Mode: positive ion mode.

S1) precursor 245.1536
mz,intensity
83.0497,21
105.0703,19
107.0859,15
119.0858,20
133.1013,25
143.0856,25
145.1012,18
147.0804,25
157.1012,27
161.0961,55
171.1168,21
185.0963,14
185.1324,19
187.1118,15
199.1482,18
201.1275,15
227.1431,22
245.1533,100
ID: Composition C16H21O2+; not identified further. Confidence 1.00. Observed at 520 s.
Peak formulas, by exact mass: m/z 245.1533 precursor; m/z 227.1431 C16H19O+ loss of H2O; m/z 201.1275 C14H17O+ loss of C2H4O; m/z 199.1482 C15H19+ loss of CH2O2; m/z 187.1118 C13H15O+ loss of C3H6O; m/z 185.1324 C14H17+ loss of C2H4O2; m/z 185.0963 C13H13O+ loss of C3H8O; m/z 171.1168 C13H15+ loss of C3H6O2; m/z 161.0961 C11H13O+ loss of C5H8O; m/z 157.1012 C12H13+ loss of C4H8O2; m/z 147.0804 C10H11O+ loss of C6H10O; m/z 143.0856 C11H11+ loss of C5H10O2; m/z 119.0858 C9H11+ loss of C7H10O2; m/z 107.0859 C8H11+ loss of C8H10O2; m/z 105.0703 C8H9+ loss of C8H12O2; m/z 83.0497 C5H7O+ loss of C11H14O

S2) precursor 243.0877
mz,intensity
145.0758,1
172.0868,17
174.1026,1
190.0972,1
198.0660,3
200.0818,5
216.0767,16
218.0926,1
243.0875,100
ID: [M+H]+ of lumichrome (C12H10N4O2); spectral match. Cc1cc2nc3[nH]c(=O)[nH]c(=O)c3nc2cc1C. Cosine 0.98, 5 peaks. Observed at 521 s.
Peak formulas, by exact mass: m/z 243.0875 precursor; m/z 216.0767 C11H10N3O2+ loss of HCN; m/z 200.0818 C11H10N3O+ loss of HNCO; m/z 198.0660 C11H8N3O+ loss of CH3NO; m/z 172.0868 C10H10N3+ loss of C2HNO2

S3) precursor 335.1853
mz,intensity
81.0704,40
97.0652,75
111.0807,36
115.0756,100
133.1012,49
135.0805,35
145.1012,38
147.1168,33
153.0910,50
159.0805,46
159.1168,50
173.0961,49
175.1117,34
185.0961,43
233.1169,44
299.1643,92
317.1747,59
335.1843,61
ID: Composition C19H27O5+; not identified further. Confidence 1.00. Observed at 521 s.
Peak formulas, by exact mass: m/z 335.1843 precursor; m/z 317.1747 C19H25O4+ loss of H2O; m/z 299.1643 C19H23O3+ loss of 2 H2O; m/z 233.1169 C14H17O3+ loss of C5H10O2; m/z 185.0961 C13H13O+ loss of C6H14O4; m/z 175.1117 C12H15O+ loss of C7H12O4; m/z 173.0961 C12H13O+ loss of C7H14O4; m/z 159.1168 C12H15+ loss of C7H12O5; m/z 159.0805 C11H11O+ loss of C8H16O4; m/z 153.0910 C9H13O2+ loss of C10H14O3; m/z 147.1168 C11H15+ loss of C8H12O5; m/z 115.0756 C6H11O2+; m/z 111.0807 C7H11O+; m/z 97.0652 C6H9O+; m/z 81.0704 C6H9+

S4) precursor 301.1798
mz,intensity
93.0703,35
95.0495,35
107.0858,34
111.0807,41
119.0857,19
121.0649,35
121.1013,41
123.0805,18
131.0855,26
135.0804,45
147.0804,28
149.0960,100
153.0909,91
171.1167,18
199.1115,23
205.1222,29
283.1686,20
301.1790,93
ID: Composition C19H25O3+; not identified further. Confidence 1.00. Observed at 522 s.
Peak formulas, by exact mass: m/z 301.1790 precursor; m/z 283.1686 C19H23O2+ loss of H2O; m/z 205.1222 C13H17O2+ loss of C6H8O; m/z 199.1115 C14H15O+ loss of C5H10O2; m/z 171.1167 C13H15+ loss of C6H10O3; m/z 153.0909 C9H13O2+ loss of C10H12O; m/z 147.0804 C10H11O+ loss of C9H14O2; m/z 131.0855 C10H11+ loss of C9H14O3; m/z 121.0649 C8H9O+ loss of C11H16O2; m/z 119.0857 C9H11+ loss of C10H14O3; m/z 111.0807 C7H11O+ loss of C12H14O2; m/z 107.0858 C8H11+ loss of C11H14O3; m/z 95.0495 C6H7O+; m/z 93.0703 C7H9+

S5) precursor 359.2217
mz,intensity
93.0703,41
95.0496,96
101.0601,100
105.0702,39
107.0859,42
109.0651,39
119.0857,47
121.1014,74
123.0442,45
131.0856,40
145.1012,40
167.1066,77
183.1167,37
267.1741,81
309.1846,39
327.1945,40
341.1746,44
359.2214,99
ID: Composition C22H31O4+; not identified further. Confidence 1.00. Observed at 522 s.
Peak formulas, by exact mass: m/z 359.2214 precursor; m/z 309.1846 C21H25O2+ loss of CH6O2; m/z 267.1741 C19H23O+ loss of C3H8O3; m/z 183.1167 C14H15+ loss of C8H16O4; m/z 167.1066 C10H15O2+ loss of C12H16O2; m/z 131.0856 C10H11+; m/z 123.0442 C7H7O2+; m/z 119.0857 C9H11+; m/z 109.0651 C7H9O+; m/z 107.0859 C8H11+; m/z 105.0702 C8H9+; m/z 101.0601 C5H9O2+; m/z 95.0496 C6H7O+; m/z 93.0703 C7H9+

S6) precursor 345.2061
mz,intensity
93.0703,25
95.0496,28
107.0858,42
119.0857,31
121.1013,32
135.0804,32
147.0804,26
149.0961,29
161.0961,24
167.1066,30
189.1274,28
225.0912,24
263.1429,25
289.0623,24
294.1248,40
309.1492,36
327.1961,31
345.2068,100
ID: Composition C21H29O4+; not identified further. Confidence 1.00. Observed at 522 s.
Peak formulas, by exact mass: m/z 345.2068 precursor; m/z 327.1961 C21H27O3+ loss of H2O; m/z 263.1429 C19H19O+ loss of C2H10O3; m/z 189.1274 C13H17O+ loss of C8H12O3; m/z 167.1066 C10H15O2+ loss of C11H14O2; m/z 161.0961 C11H13O+ loss of C10H16O3; m/z 147.0804 C10H11O+ loss of C11H18O3; m/z 119.0857 C9H11+; m/z 107.0858 C8H11+; m/z 95.0496 C6H7O+; m/z 93.0703 C7H9+

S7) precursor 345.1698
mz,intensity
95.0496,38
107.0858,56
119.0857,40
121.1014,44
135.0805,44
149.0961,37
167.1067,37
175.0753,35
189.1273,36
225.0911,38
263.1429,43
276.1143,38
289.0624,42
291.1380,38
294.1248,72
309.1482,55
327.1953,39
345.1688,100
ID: Composition C20H25O5+; not identified further. Confidence 0.99. Observed at 523 s.
Peak formulas, by exact mass: m/z 345.1688 precursor; m/z 309.1482 C20H21O3+ loss of 2 H2O; m/z 294.1248 C19H18O3+•; m/z 291.1380 C20H19O2+ loss of 3 H2O; m/z 276.1143 C19H16O2+•; m/z 263.1429 C19H19O+ loss of CH6O4; m/z 225.0911 C15H13O2+ loss of C5H12O3; m/z 189.1273 C13H17O+ loss of C7H8O4; m/z 175.0753 C11H11O2+ loss of C9H14O3; m/z 167.1067 C10H15O2+ loss of C10H10O3; m/z 119.0857 C9H11+; m/z 107.0858 C8H11+; m/z 95.0496 C6H7O+

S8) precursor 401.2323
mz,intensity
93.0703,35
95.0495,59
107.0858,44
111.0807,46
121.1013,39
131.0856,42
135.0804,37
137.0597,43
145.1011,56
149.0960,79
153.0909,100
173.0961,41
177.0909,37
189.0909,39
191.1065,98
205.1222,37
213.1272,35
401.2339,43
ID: Ion C24H33O5+, likely [M+H]+ of C24H32O5; structure open. Confidence 0.88. Observed at 524 s.
Peak formulas, by exact mass: m/z 401.2339 precursor; m/z 213.1272 C15H17O+ loss of C9H16O4; m/z 205.1222 C13H17O2+ loss of C11H16O3; m/z 191.1065 C12H15O2+; m/z 189.0909 C12H13O2+; m/z 177.0909 C11H13O2+; m/z 173.0961 C12H13O+; m/z 153.0909 C9H13O2+; m/z 137.0597 C8H9O2+; m/z 131.0856 C10H11+; m/z 111.0807 C7H11O+; m/z 107.0858 C8H11+; m/z 95.0495 C6H7O+; m/z 93.0703 C7H9+

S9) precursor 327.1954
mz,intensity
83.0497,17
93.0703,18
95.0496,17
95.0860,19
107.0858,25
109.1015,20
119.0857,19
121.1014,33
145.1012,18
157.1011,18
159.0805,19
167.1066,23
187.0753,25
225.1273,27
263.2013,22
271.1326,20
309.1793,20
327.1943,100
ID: Composition C21H27O3+; not identified further. Confidence 1.00. Observed at 524 s.
Peak formulas, by exact mass: m/z 327.1943 precursor; m/z 271.1326 C17H19O3+ loss of C4H8; m/z 225.1273 C16H17O+ loss of C5H10O2; m/z 187.0753 C12H11O2+ loss of C9H16O; m/z 167.1066 C10H15O2+ loss of C11H12O; m/z 159.0805 C11H11O+ loss of C10H16O2; m/z 157.1011 C12H13+ loss of C9H14O3; m/z 119.0857 C9H11+; m/z 109.1015 C8H13+; m/z 107.0858 C8H11+; m/z 95.0860 C7H11+; m/z 95.0496 C6H7O+; m/z 93.0703 C7H9+; m/z 83.0497 C5H7O+

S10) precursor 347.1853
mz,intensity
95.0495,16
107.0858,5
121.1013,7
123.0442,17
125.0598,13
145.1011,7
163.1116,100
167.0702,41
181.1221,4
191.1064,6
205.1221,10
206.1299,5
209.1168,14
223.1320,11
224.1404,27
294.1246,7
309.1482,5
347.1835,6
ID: Composition C20H27O5+; not identified further. Confidence 1.00. Observed at 524 s.
Peak formulas, by exact mass: m/z 347.1835 precursor; m/z 224.1404 C13H20O3+•; m/z 209.1168 C12H17O3+ loss of C8H10O2; m/z 205.1221 C13H17O2+ loss of C7H10O3; m/z 191.1064 C12H15O2+ loss of C8H12O3; m/z 181.1221 C11H17O2+ loss of C9H10O3; m/z 167.0702 C9H11O3+ loss of C11H16O2; m/z 163.1116 C11H15O+ loss of C9H12O4; m/z 125.0598 C7H9O2+; m/z 123.0442 C7H7O2+; m/z 107.0858 C8H11+; m/z 95.0495 C6H7O+

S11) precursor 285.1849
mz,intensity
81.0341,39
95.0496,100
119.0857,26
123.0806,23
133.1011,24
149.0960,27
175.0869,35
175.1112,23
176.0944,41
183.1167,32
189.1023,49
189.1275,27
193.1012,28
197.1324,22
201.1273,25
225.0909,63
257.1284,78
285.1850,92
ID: Composition C19H25O2+; not identified further. Confidence 1.00. Observed at 525 s.
Peak formulas, by exact mass: m/z 285.1850 precursor; m/z 201.1273 C14H17O+ loss of C5H8O; m/z 197.1324 C15H17+ loss of C4H8O2; m/z 189.1275 C13H17O+ loss of C6H8O; m/z 183.1167 C14H15+ loss of C5H10O2; m/z 175.1112 C12H15O+ loss of C7H10O; m/z 119.0857 C9H11+ loss of C10H14O2; m/z 95.0496 C6H7O+ loss of C13H18O; m/z 81.0341 C5H5O+

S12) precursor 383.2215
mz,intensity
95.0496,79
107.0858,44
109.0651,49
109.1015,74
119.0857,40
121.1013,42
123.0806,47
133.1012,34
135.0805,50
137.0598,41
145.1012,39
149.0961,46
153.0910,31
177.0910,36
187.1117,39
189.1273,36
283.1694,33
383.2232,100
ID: Composition C24H31O4+; not identified further. Confidence 1.00. Observed at 525 s.
Peak formulas, by exact mass: m/z 383.2232 precursor; m/z 283.1694 C19H23O2+ loss of C5H8O2; m/z 189.1273 C13H17O+ loss of C11H14O3; m/z 187.1117 C13H15O+ loss of C11H16O3; m/z 177.0910 C11H13O2+; m/z 153.0910 C9H13O2+; m/z 137.0598 C8H9O2+; m/z 119.0857 C9H11+; m/z 109.1015 C8H13+; m/z 109.0651 C7H9O+; m/z 107.0858 C8H11+; m/z 95.0496 C6H7O+

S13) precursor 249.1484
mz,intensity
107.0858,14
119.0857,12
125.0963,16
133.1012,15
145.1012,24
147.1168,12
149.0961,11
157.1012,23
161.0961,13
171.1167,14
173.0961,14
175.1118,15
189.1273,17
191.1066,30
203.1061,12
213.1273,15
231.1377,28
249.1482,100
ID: Composition C15H21O3+; not identified further. May be an in-source fragment. Confidence 0.95. Observed at 526 s.
Peak formulas, by exact mass: m/z 249.1482 precursor; m/z 231.1377 C15H19O2+ loss of H2O; m/z 213.1273 C15H17O+ loss of 2 H2O; m/z 203.1061 C13H15O2+ loss of C2H6O; m/z 191.1066 C12H15O2+ loss of C3H6O; m/z 189.1273 C13H17O+ loss of C2H4O2; m/z 175.1118 C12H15O+ loss of C3H6O2; m/z 173.0961 C12H13O+ loss of C3H8O2; m/z 171.1167 C13H15+ loss of C2H6O3; m/z 161.0961 C11H13O+ loss of C4H8O2; m/z 157.1012 C12H13+ loss of C3H8O3; m/z 147.1168 C11H15+ loss of C4H6O3; m/z 125.0963 C8H13O+ loss of C7H8O2; m/z 119.0857 C9H11+ loss of C6H10O3; m/z 107.0858 C8H11+ loss of C7H10O3

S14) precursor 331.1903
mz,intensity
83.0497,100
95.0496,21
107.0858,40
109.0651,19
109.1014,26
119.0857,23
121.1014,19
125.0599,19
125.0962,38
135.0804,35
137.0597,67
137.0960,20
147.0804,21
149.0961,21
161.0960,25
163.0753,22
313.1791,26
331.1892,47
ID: Composition C20H27O4+; not identified further. Confidence 1.00. Observed at 526 s.
Peak formulas, by exact mass: m/z 331.1892 precursor; m/z 313.1791 C20H25O3+ loss of H2O; m/z 163.0753 C10H11O2+ loss of C10H16O2; m/z 161.0960 C11H13O+ loss of C9H14O3; m/z 147.0804 C10H11O+ loss of C10H16O3; m/z 137.0960 C9H13O+ loss of C11H14O3; m/z 137.0597 C8H9O2+ loss of C12H18O2; m/z 125.0962 C8H13O+; m/z 125.0599 C7H9O2+; m/z 119.0857 C9H11+; m/z 109.1014 C8H13+; m/z 109.0651 C7H9O+; m/z 107.0858 C8H11+; m/z 95.0496 C6H7O+; m/z 83.0497 C5H7O+

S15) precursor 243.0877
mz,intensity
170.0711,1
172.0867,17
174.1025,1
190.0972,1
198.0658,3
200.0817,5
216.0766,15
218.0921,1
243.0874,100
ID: Neutral formula C12H10N4O2 ([M+H]+); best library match lumichrome, SMILES Cc1cc2nc3[nH]c(=O)[nH]c(=O)c3nc2cc1C. Stereochemistry is not determined. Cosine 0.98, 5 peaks. Observed at 527 s.
Peak formulas, by exact mass: m/z 243.0874 precursor; m/z 216.0766 C11H10N3O2+ loss of HCN; m/z 200.0817 C11H10N3O+ loss of HNCO; m/z 198.0658 C11H8N3O+ loss of CH3NO; m/z 172.0867 C10H10N3+ loss of C2HNO2

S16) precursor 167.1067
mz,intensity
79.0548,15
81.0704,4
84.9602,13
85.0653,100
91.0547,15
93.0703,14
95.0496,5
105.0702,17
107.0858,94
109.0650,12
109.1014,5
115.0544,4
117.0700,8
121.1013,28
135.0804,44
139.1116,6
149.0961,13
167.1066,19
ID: Composition C10H15O2+; not identified further. May be an in-source fragment. Confidence 1.00. Observed at 528 s.
Peak formulas, by exact mass: m/z 167.1066 precursor; m/z 139.1116 C9H15O+ loss of CO; m/z 117.0700 C9H9+ loss of CH6O2; m/z 109.1014 C8H13+ loss of C2H2O2; m/z 109.0650 C7H9O+ loss of C3H6O; m/z 107.0858 C8H11+ loss of C2H4O2; m/z 105.0702 C8H9+ loss of C2H6O2; m/z 95.0496 C6H7O+ loss of C4H8O; m/z 93.0703 C7H9+ loss of C3H6O2; m/z 91.0547 C7H7+ loss of C3H8O2; m/z 85.0653 C5H9O+ loss of C5H6O; m/z 79.0548 C6H7+ loss of C4H8O2

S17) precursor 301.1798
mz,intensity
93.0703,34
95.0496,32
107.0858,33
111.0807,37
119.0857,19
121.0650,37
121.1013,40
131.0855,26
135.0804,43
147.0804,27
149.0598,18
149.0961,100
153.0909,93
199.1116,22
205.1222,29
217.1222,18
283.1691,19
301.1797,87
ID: Composition C19H25O3+; not identified further. Confidence 1.00. Observed at 528 s.
Peak formulas, by exact mass: m/z 301.1797 precursor; m/z 283.1691 C19H23O2+ loss of H2O; m/z 217.1222 C14H17O2+ loss of C5H8O; m/z 205.1222 C13H17O2+ loss of C6H8O; m/z 199.1116 C14H15O+ loss of C5H10O2; m/z 153.0909 C9H13O2+ loss of C10H12O; m/z 149.0598 C9H9O2+ loss of C10H16O; m/z 147.0804 C10H11O+ loss of C9H14O2; m/z 131.0855 C10H11+ loss of C9H14O3; m/z 121.0650 C8H9O+ loss of C11H16O2; m/z 119.0857 C9H11+ loss of C10H14O3; m/z 111.0807 C7H11O+ loss of C12H14O2; m/z 107.0858 C8H11+ loss of C11H14O3; m/z 95.0496 C6H7O+; m/z 93.0703 C7H9+

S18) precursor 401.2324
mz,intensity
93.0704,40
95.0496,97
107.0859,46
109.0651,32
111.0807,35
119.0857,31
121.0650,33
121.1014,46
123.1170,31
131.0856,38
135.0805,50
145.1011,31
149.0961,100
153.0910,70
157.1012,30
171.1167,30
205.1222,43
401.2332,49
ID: Ion C24H33O5+, likely [M+H]+ of C24H32O5; structure open. Confidence 0.95. Observed at 529 s.
Peak formulas, by exact mass: m/z 401.2332 precursor; m/z 205.1222 C13H17O2+ loss of C11H16O3; m/z 171.1167 C13H15+; m/z 157.1012 C12H13+; m/z 153.0910 C9H13O2+; m/z 131.0856 C10H11+; m/z 123.1170 C9H15+; m/z 121.0650 C8H9O+; m/z 119.0857 C9H11+; m/z 111.0807 C7H11O+; m/z 109.0651 C7H9O+; m/z 107.0859 C8H11+; m/z 95.0496 C6H7O+; m/z 93.0704 C7H9+

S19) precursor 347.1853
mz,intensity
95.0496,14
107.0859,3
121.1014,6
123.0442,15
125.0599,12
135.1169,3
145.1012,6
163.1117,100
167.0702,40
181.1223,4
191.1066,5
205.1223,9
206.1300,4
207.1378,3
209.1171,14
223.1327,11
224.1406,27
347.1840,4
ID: Composition C20H27O5+; not identified further. Confidence 1.00. Observed at 530 s.
Peak formulas, by exact mass: m/z 347.1840 precursor; m/z 224.1406 C13H20O3+•; m/z 223.1327 C13H19O3+ loss of C7H8O2; m/z 209.1171 C12H17O3+ loss of C8H10O2; m/z 205.1223 C13H17O2+ loss of C7H10O3; m/z 191.1066 C12H15O2+ loss of C8H12O3; m/z 167.0702 C9H11O3+ loss of C11H16O2; m/z 163.1117 C11H15O+ loss of C9H12O4; m/z 125.0599 C7H9O2+; m/z 123.0442 C7H7O2+; m/z 95.0496 C6H7O+

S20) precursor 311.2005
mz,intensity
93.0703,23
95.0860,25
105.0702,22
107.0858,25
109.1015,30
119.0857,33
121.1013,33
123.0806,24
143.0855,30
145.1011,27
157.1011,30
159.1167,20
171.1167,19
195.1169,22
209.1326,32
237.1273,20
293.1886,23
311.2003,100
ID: Composition C21H27O2+; not identified further. Confidence 1.00. Observed at 531 s.
Peak formulas, by exact mass: m/z 311.2003 precursor; m/z 237.1273 C17H17O+ loss of C4H10O; m/z 209.1326 C16H17+ loss of C5H10O2; m/z 195.1169 C15H15+ loss of C6H12O2; m/z 171.1167 C13H15+ loss of C8H12O2; m/z 159.1167 C12H15+ loss of C9H12O2; m/z 157.1011 C12H13+ loss of C9H14O2; m/z 143.0855 C11H11+ loss of C10H16O2; m/z 119.0857 C9H11+ loss of C12H16O2; m/z 109.1015 C8H13+; m/z 107.0858 C8H11+; m/z 105.0702 C8H9+; m/z 95.0860 C7H11+; m/z 93.0703 C7H9+

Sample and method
Study organism: Bacillariophyta
Instrument: Q Exactive
Preparation in this study: Culture extracts concentrated by PPL solid-phase extraction; analysed on a Q Exactive LC-MS.
Extract: PPL solid-phase extraction
Study: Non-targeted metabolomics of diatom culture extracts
